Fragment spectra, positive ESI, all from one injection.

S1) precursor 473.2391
**large (>40%)** 158.0965 [C11H12N+]; 185.1073 [C12H13N2+]; 298.1915 [C18H24N3O+]
**medium (10-40%)** 148.0605 [C5H10NO4+]; 196.0757 [C13H10NO+]; 213.1026 [C13H13N2O+]; 253.1183 [C12H17N2O4+]; 261.1446 [C11H21N2O5+]; 271.1289 [C12H19N2O5+]; 299.1237 [C13H19N2O6+]; 326.1865 [C19H24N3O2+]
**small (<10%)** 141.1022 [C7H13N2O+]; 156.0810 [C11H10N+]; 325.1294 [C17H17N4O3+]
Annotation?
Likely formula C24H32N4O6 ([M+H]+, ion C24H33N4O6+). (p = 0.98). Retention time: 179 s.

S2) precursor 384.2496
**large (>40%)** 112.0757 [C6H10NO+]; 225.1598 [C12H21N2O2+]
**medium (10-40%)** 179.1542 [C11H19N2+]; 207.1492 [C12H19N2O+]; 235.1442 [C13H19N2O2+]; 253.1547 [C13H21N2O3+]
**small (<10%)** 197.1648 [C11H21N2O+]; 226.1636; 245.1860 [C12H25N2O3+]; 285.1207; 299.0222; 343.0124; 384.2496 [precursor]
Which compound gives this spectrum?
Likely formula C19H33N3O5 ([M+H]+, ion C19H34N3O5+). Class: Carboxylic acids and derivatives. (p = 0.99). Retention time: 193 s.

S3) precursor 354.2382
**large (>40%)** 167.1542 [C10H19N2+]; 195.1490 [C11H19N2O+]; 223.1440 [C12H19N2O2+]
**medium (10-40%)** 257.1858 [C13H25N2O3+]; 354.2385 [precursor]
**small (<10%)** 168.1575; 196.1524; 224.1475
What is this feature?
Likely formula C18H31N3O4 ([M+H]+, ion C18H32N3O4+). Class: Carboxylic acids and derivatives. (p = 0.92). Retention time: 162 s.

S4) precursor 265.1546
**large (>40%)** 120.0807 [C8H10N+]; 166.0863 [C9H12NO2+]
**medium (10-40%)** 202.0862 [C12H12NO2+]; 265.1546 [precursor]
**small (<10%)** 167.0896; 219.1492 [C13H19N2O+]; 220.0969 [C12H14NO3+]; 230.0813; 248.0917
Annotation?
Likely formula C14H20N2O3 ([M+H]+, ion C14H21N2O3+). Class: Carboxylic acids and derivatives. (p = 0.98). Retention time: 161 s.
Structure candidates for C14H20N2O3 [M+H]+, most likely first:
- Valylphenylalanine, CC(C)C(N)C(=O)NC(Cc1ccccc1)C(=O)O (14%)
- 2-(5-aminopentanoylamino)-3-phenylpropanoic acid, NCCCCC(=O)NC(Cc1ccccc1)C(=O)O (4%)
- none of these (82%)

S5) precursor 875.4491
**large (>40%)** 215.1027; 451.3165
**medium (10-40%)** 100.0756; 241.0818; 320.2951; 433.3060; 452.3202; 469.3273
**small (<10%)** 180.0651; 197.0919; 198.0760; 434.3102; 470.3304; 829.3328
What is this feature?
No confident match or formula. Retention time: 412 s.

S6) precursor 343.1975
**large (>40%)** 343.1975 [precursor]
**medium (10-40%)** 254.1497 [C12H20N3O3+]; 272.1603 [C12H22N3O4+]; 325.1870 [C15H25N4O4+]
**small (<10%)** 116.0706 [C5H10NO2+]; 133.0858 [C6H13O3+]; 201.1233 [C9H17N2O3+]; 209.1284 [C11H17N2O2+]; 221.1282 [C12H17N2O2+]; 222.1124 [C12H16NO3+]; 228.1707 [C11H22N3O2+]; 255.1339 [C12H19N2O4+]; 275.0696; 297.1920 [C14H25N4O3+]
Best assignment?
Best ion formula, uncertain: C15H27N4O5+. (p = 0.81). Retention time: 127 s.

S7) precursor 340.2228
**large (>40%)** 153.1386 [C9H17N2+]; 181.1335 [C10H17N2O+]; 209.1284 [C11H17N2O2+]
**medium (10-40%)** 167.1543 [C10H19N2+]; 243.1703 [C12H23N2O3+]; 340.2230 [precursor]
**small (<10%)** 132.1018; 137.0457; 154.1418; 181.0972 [C9H13N2O2+]; 182.1370; 195.1490 [C11H19N2O+]; 210.1319; 223.1440 [C12H19N2O2+]
What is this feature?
Likely formula C17H29N3O4 ([M+H]+, ion C17H30N3O4+). (p = 0.98). Retention time: 141 s.

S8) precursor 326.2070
**large (>40%)** 183.1492 [C10H19N2O+]; 211.1441 [C11H19N2O2+]
**medium (10-40%)** 116.0706 [C5H10NO2+]
**small (<10%)** 184.1526; 195.0763 [C9H11N2O3+]; 212.1476; 229.1548 [C11H21N2O3+]
What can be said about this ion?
Likely formula C16H27N3O4 ([M+H]+, ion C16H28N3O4+). (p = 0.99). Retention time: 146 s.
Structure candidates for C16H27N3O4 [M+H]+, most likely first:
- Pro-Ile-Pro, CCC(C)C(NC(=O)C1CCCN1)C(=O)N1CCCC1C(=O)O (47%)
- Pro-Leu-Pro, CC(C)CC(NC(=O)C1CCCN1)C(=O)N1CCCC1C(=O)O (14%)
- none of these (39%)

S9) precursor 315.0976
**large (>40%)** 169.0760 [C11H9N2+]; 315.0974 [precursor]
**medium (10-40%)** 170.0798
**small (<10%)** 140.1069; 198.0760; 217.0971; 251.1390; 275.1388; 298.0710 [C16H12NO5+]
Best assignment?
C16H15N2O5+ fits the precursor and fragments; [M+H]+ of C16H14N2O5. Structure not assigned. Retention time: 137 s.

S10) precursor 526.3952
**large (>40%)** 103.0390 [C4H7O3+]; 133.0859 [C6H13O3+]
**medium (10-40%)** 131.0701 [C6H11O3+]; 147.0652 [C6H11O4+]; 177.1120 [C8H17O4+]; 207.1227 [C9H19O5+]; 235.1176 [C10H19O6+]; 341.1807 [C14H29O9+]
**small (<10%)** 123.0805 [C8H11O+]; 163.0965 [C7H15O4+]; 175.0966 [C8H15O4+]; 191.0910 [C8H15O5+]; 221.1384 [C10H21O5+]; 295.1754 [C13H27O7+]
Identity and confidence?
Likely formula C26H52O9 ([M+NH4]+, ion C26H56NO9+). Class: Carboxylic acids and derivatives. (p = 0.99). Retention time: 467 s.

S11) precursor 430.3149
**large (>40%)** 144.0655 [C6H10NO3+]
**medium (10-40%)** 126.0549 [C6H8NO2+]; 215.1027; 364.2844 [C22H38NO3+]
**small (<10%)** 100.0756 [C5H10NO+]; 109.1012 [C8H13+]; 113.0597 [C6H9O2+]; 121.1010 [C9H13+]; 123.0803 [C8H11O+]; 169.0859 [C9H13O3+]; 198.0759; 334.2739 [C21H36NO2+]; 365.2874; 412.3056 [C23H42NO5+]
Annotation?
Ion formula C23H44NO6+; adduct and structure open. (p = 1.00). Retention time: 423 s.

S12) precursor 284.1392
**large (>40%)** 130.0651 [C9H8N+ indolylmethyl (quinolinium)]
**medium (10-40%)** 170.0600 [C11H8NO+]; 284.1393 [precursor]
**small (<10%)** 131.0685; 132.0808 [C9H10N+ (*Cc1c[nH]c2ccccc12)]
Identity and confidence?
[M+H]+ of cyclo(L-Trp-L-Pro) (C16H17N3O2); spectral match. C(c1c[nH]c2ccccc12)C1NC(=O)C2CCCN2C1=O. (Carboxylic acids and derivatives). Retention time: 181 s.

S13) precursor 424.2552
**large (>40%)** 219.1606 [C12H19N4+]; 247.1554 [C13H19N4O+]; 269.1609 [C12H21N4O3+]; 275.1503 [C14H19N4O2+]
**medium (10-40%)** 110.0713 [C5H8N3+]; 166.0613 [C7H8N3O2+]; 231.1604 [C13H19N4+]; 234.1239 [C12H16N3O2+]; 251.1503 [C12H19N4O2+]; 265.1660 [C13H21N4O2+]; 293.1609 [C14H21N4O3+]; 406.2451 [C20H32N5O4+]
**small (<10%)** 128.1069 [C7H14NO+]; 248.1592
Annotation?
Likely formula C20H33N5O5 ([M+H]+, ion C20H34N5O5+). Class: Polypeptides. (p = 0.95). Retention time: 180 s.

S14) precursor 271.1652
**large (>40%)** 112.0757 [C6H10NO+]; 140.0706 [C7H10NO2+]
**medium (10-40%)** 116.0706 [C5H10NO2+]
**small (<10%)** 113.0790; 128.1069 [C7H14NO+]; 141.0738; 158.1176; 225.1597
What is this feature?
Likely formula C13H22N2O4 ([M+H]+, ion C13H23N2O4+). Class: Carboxylic acids and derivatives. (p = 0.98). Retention time: 173 s.

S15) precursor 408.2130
**large (>40%)** 120.0808 [C8H10N+]; 233.1649 [C14H21N2O+]; 243.1340 [C11H19N2O4+]; 279.1703 [C15H23N2O3+]
**medium (10-40%)** 148.0605 [C5H10NO4+]; 166.0863 [C9H12NO2+]; 261.1446 [C11H21N2O5+]; 261.1599 [C15H21N2O2+]; 323.1965 [C17H27N2O4+]
**small (<10%)** 130.0497 [C5H8NO3+]; 225.1234 [C11H17N2O3+]; 234.1684; 280.1736; 408.2115 [precursor]
Identity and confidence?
Likely formula C20H29N3O6 ([M+H]+, ion C20H30N3O6+). (p = 0.98). Retention time: 184 s.

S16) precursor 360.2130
**large (>40%)** 201.1233 [C9H17N2O3+]
**medium (10-40%)** 217.1336 [C13H17N2O+]; 229.1183 [C10H17N2O4+]; 245.1285 [C14H17N2O2+]
**small (<10%)** 116.0706 [C5H10NO2+]; 132.1019 [C6H14NO2+]; 155.1179; 183.1129; 202.1268; 263.1390
What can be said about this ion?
Likely formula C16H29N3O6 ([M+H]+, ion C16H30N3O6+). (p = 0.99). Retention time: 169 s.

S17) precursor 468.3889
**large (>40%)** 133.0859; 283.1750 [C12H27O7+]
**medium (10-40%)** 177.1121; 195.1226 [C8H19O5+]
**small (<10%)** 134.0892; 239.1490 [C10H23O6+]; 284.1786
Best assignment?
Likely formula C24H50O7 ([M+NH4]+, ion C24H54NO7+). Class: Organooxygen compounds. (p = 0.96). Retention time: 468 s.
Structure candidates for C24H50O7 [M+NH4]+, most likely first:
- Hexaethylene glycol monododecyl ether, CCCCCCCCCCCCOCCOCCOCCOCCOCCOCCO (30%)
- CCCCCCCCCCC(C)OCCOCCOCCOCCOCCOCCO (in silico) (7%)
- CC(C)CC(C)CC(CC(C)C)OCCOCCOCCOCCOCCOCCO (7%)
- none of these (56%)

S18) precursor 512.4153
**large (>40%)** 133.0858 [C6H13O3+]
**medium (10-40%)** 177.1121 [C8H17O4+]; 327.2012 [C14H31O8+]
**small (<10%)** 134.0891; 221.1385; 239.1488 [C10H23O6+]; 283.1750 [C12H27O7+]
What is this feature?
Likely formula C26H54O8 ([M+NH4]+, ion C26H58NO8+). Class: Organooxygen compounds. (p = 0.96). Retention time: 467 s.
Structure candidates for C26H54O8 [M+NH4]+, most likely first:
- Dodecylheptaglycol, CCCCCCCCCCCCOCCOCCOCCOCCOCCOCCOCCO (38%)
- CCCCCCCCCCC(C)OCCOCCOCCOCCOCCOCCOCCO (in silico) (4%)
- CCCCCCCC(CCCC)OCCOCCOCCOCCOCCOCCOCCO (4%)
- none of these (54%)

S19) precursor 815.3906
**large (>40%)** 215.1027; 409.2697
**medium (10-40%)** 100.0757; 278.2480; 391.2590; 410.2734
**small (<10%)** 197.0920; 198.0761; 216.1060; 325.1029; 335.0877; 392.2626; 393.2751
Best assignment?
Unknown. Retention time: 353 s.

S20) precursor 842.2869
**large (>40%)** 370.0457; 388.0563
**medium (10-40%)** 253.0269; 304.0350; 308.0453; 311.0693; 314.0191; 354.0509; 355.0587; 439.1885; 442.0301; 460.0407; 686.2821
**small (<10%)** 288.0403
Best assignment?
Unknown. Retention time: 324 s.

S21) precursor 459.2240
**large (>40%)** 158.0965 [C11H12N+]; 185.1073 [C12H13N2+]
**medium (10-40%)** 156.0810 [C11H10N+]; 196.0756 [C13H10NO+]; 229.1183 [C10H17N2O4+]; 257.1131 [C11H17N2O5+]; 285.1082 [C12H17N2O6+]; 314.1501 [C17H20N3O3+]; 342.1447 [C18H20N3O4+]
**small (<10%)** 118.0863 [C5H12NO2+]; 159.0918 [C10H11N2+]; 159.0998; 184.0757 [C12H10NO+]; 325.1176 [C18H17N2O4+]
Identity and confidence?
Likely formula C23H30N4O6 ([M+H]+, ion C23H31N4O6+). Class: Carboxylic acids and derivatives. (p = 1.00). Retention time: 195 s.

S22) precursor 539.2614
**large (>40%)** 495.2713 [C26H35N6O4+]
**medium (10-40%)** 141.1022 [C7H13N2O+]; 183.1240 [C8H15N4O+]; 285.1709; 348.2032 [C17H26N5O3+]; 478.2450 [C26H32N5O4+]; 496.2743; 539.2606 [precursor]
**small (<10%)** 215.1178 [C13H15N2O+]; 243.1495 [C15H19N2O+]; 270.1228; 330.1923; 339.1702 [C20H23N2O3+]; 436.2229 [C25H30N3O4+]
Identity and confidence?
Likely formula C27H34N6O6 ([M+H]+, ion C27H35N6O6+). Class: Carboxylic acids and derivatives. (p = 0.95). Retention time: 211 s.

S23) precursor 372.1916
**large (>40%)** 201.1385 [C13H17N2+]; 229.1336 [C14H17N2O+]; 257.1284 [C15H17N2O2+]
**medium (10-40%)** 128.0706 [C6H10NO2+]; 132.0807 [C9H10N+]; 275.1389 [C15H19N2O3+]
**small (<10%)** 202.1420; 230.1371; 258.1320; 372.1919 [precursor]
Which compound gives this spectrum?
Likely formula C20H25N3O4 ([M+H]+, ion C20H26N3O4+). Class: Carboxylic acids and derivatives. (p = 0.98). Retention time: 171 s.

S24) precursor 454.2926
**large (>40%)** 313.2737 [C19H37O3+]
**medium (10-40%)** 282.2792 [C18H36NO+]; 314.2773
**small (<10%)** 123.0804 [C8H11O+]; 155.0104 [C3H8O5P+]; 215.1029; 393.2403
Identity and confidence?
Lipid: LPE 16:0 (C21H44NO7P, [M+H]+). Retention time: 430 s.

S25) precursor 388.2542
**large (>40%)** 133.0859 [C6H13O3+ (*CCOCCOCCO)]
**medium (10-40%)** 177.1121 [C8H17O4+ (*CCOCCOCCOCCO)]; 371.2278 [C16H35O9+]
**small (<10%)** 134.0892; 221.1383; 254.0674; 283.1754; 327.2011 [C14H31O8+ (*OCCOCCOCCOCCOCCOCCOCCO)]
What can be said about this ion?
Best structure, with high confidence: Octaethylene glycol, OCCOCCOCCOCCOCCOCCOCCOCCO (C16H34O9, [M+NH4]+). Class: Organooxygen compounds. (p = 0.91). Retention time: 132 s.
Structure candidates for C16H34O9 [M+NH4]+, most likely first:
- Octaethylene glycol, OCCOCCOCCOCCOCCOCCOCCOCCO (91%)
- none of these (9%)

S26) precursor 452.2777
**large (>40%)** 311.2578 [C19H35O3+]; 452.2809 [precursor]
**medium (10-40%)** 312.2614
**small (<10%)** 113.0596 [C6H9O2+]; 121.1011; 123.0803 [C8H11O+]; 155.0103 [C3H8O5P+]; 237.2214 [C16H29O+]; 280.2638 [C18H34NO+]; 353.2775
Which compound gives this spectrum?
Lipid: LPE 16:1 (C21H42NO7P, [M+H]+). Retention time: 410 s.

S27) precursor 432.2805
**large (>40%)** 133.0859 [C6H13O3+ (*CCOCCOCCO)]
**medium (10-40%)** 177.1122 [C8H17O4+ (*CCOCCOCCOCCO)]; 415.2539 [C18H39O10+]
**small (<10%)** 126.0550; 134.0893; 221.1385 [C10H21O5+ (*CCOCCOCCOCCOCCO)]; 267.1086
What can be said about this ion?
Best structure, with high confidence: Nonaethylene glycol, OCCOCCOCCOCCOCCOCCOCCOCCOCCO (C18H38O10, [M+NH4]+). Class: Organooxygen compounds. (p = 0.91). Retention time: 144 s.
Structure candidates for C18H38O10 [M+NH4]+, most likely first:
- Nonaethylene glycol, OCCOCCOCCOCCOCCOCCOCCOCCOCCO (91%)
- none of these (9%)

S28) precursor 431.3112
**large (>40%)** 145.0607 [C5H9N2O3+]
**medium (10-40%)** 106.0498 [C3H8NO3+]; 280.2635 [C18H34NO+]; 298.2740 [C18H36NO2+]; 326.2689 [C19H36NO3+]; 395.2904 [C22H39N2O4+]; 413.3009 [C22H41N2O5+]
**small (<10%)** 116.0341 [C4H6NO3+]; 123.0805 [C8H11O+]; 163.0713 [C5H11N2O4+]; 187.0712 [C7H11N2O4+]; 233.2267 [C17H29+]; 251.2366 [C17H31O+]; 299.2777
Which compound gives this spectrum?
Likely formula C22H42N2O6 ([M+H]+, ion C22H43N2O6+). Class: Carboxylic acids and derivatives. (p = 0.96). Retention time: 440 s.
Structure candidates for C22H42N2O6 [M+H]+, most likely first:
- N-3-hydroxy-13-methyl-hexadecanoyl glycyl-serine, CC(C)CCCCCCCCCCCC(O)CC(=O)NCC(=O)NC(CO)C(=O)O (30%)
- CCCCCCCCCCCCCCC(O)CC(=O)NCC(=O)NC(CO)C(=O)O (in silico) (3%)
- CCCC(C)CCCCCCCCCC(O)CC(=O)NCC(=O)NC(CO)C(=O)O (3%)
- none of these (64%)

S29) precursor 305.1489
**large (>40%)** 112.0756 [C6H10NO+]; 305.1484 [precursor]
**medium (10-40%)** 208.0967 [C11H14NO3+]; 259.1441 [C15H19N2O2+]; 263.1389 [C14H19N2O3+]
**small (<10%)** 113.0790; 264.1424; 287.1390 [C16H19N2O3+]
What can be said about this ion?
Likely formula C16H20N2O4 ([M+H]+, ion C16H21N2O4+). Class: Carboxylic acids and derivatives. (p = 0.96). Retention time: 127 s.
Structure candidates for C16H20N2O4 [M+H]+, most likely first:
- CC(=O)N1CCCC1C(=O)NC(Cc1ccccc1)C(=O)O (23%)
- CC(=O)NC(Cc1ccccc1)C(=O)N1CCCC1C(=O)O (4%)
- none of these (73%)

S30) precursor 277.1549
**large (>40%)** 136.0757 [C8H10NO+]; 277.1549 [precursor]
**medium (10-40%)** 107.0491 [C7H7O+]; 171.1128 [C8H15N2O2+]; 249.1598 [C14H21N2O2+]
**small (<10%)** 115.0753; 137.0791; 204.1383 [C13H18NO+]; 213.9228; 232.1334 [C14H18NO2+]
Which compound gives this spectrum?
Ion formula C15H21N2O3+; adduct and structure open. Class: Carboxylic acids and derivatives. (p = 1.00). Retention time: 134 s.

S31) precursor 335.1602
**large (>40%)** 142.0863 [C7H12NO2+]; 152.0706 [C8H10NO2+]; 335.1601 [precursor]
**medium (10-40%)** 112.0756 [C6H10NO+]; 229.1547; 238.1073 [C12H16NO4+]; 317.1495 [C17H21N2O4+]
**small (<10%)** 143.0896; 192.1017; 263.1390 [C14H19N2O3+]; 305.1494 [C16H21N2O4+]; 318.1528
Which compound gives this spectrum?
Likely formula C17H22N2O5 ([M+H]+, ion C17H23N2O5+). Class: Carboxylic acids and derivatives. (p = 0.99). Retention time: 128 s.

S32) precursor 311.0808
**large (>40%)** 311.0807 [precursor]
**medium (10-40%)** 156.0113 [C6H6NO2S+ (*S(=O)(=O)c1ccc(N)cc1)]; 156.0768 [C6H10N3O2+ (*Nc1cc(OC)nc(OC)n1)]; 245.1033 [C12H13N4O2+]
**small (<10%)** 108.0444 [C6H6NO+]; 155.0691; 157.0148; 157.0798; 218.0230 [C6H8N3O4S+ (*S(=O)(=O)Nc1cc(OC)nc(OC)n1)]; 246.1073
Identity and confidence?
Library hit: Sulfadimethoxine; C12H14N4O4S; [M+H]+; COc1cc(NS(=O)(=O)c2ccc(N)cc2)nc(OC)n1. Compound class: Benzene and substituted derivatives. Retention time: 233 s.

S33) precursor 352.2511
**large (>40%)** 334.2408 [C17H36NO3S+]
**medium (10-40%)** 124.0062 [C2H6NO3S+]; 335.2442; 352.2516 [precursor]
**small (<10%)** 109.1011 [C8H13+]; 123.0803; 252.2684 [C17H34N+]
Identity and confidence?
Likely formula C17H37NO4S ([M+H]+, ion C17H38NO4S+). Class: Organic sulfonic acids and derivatives. (p = 0.96). Retention time: 406 s.
Structure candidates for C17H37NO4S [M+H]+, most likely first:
- Capnine, CC(C)CCCCCCCCCCCC(O)C(N)CS(=O)(=O)O (30%)
- CCCCCCCCCCCCCCC(O)C(N)CS(=O)(=O)O (in silico) (8%)
- none of these (62%)

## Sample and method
Organism: Chryseobacterium sp. YR459
Acquired on: Q Exactive
Study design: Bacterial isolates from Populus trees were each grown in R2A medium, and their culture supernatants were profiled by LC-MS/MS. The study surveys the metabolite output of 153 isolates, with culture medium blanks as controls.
This injection: strain: Chryseobacterium sp. YR459; medium: R2A; material: culture supernatant; method: C18 reverse phase, positive mode, Q Exactive; extract: methanol-water (1:1)
Data set: Populus trees 153 microbial isolates
Tags: Populus tree, Plant-microbiome
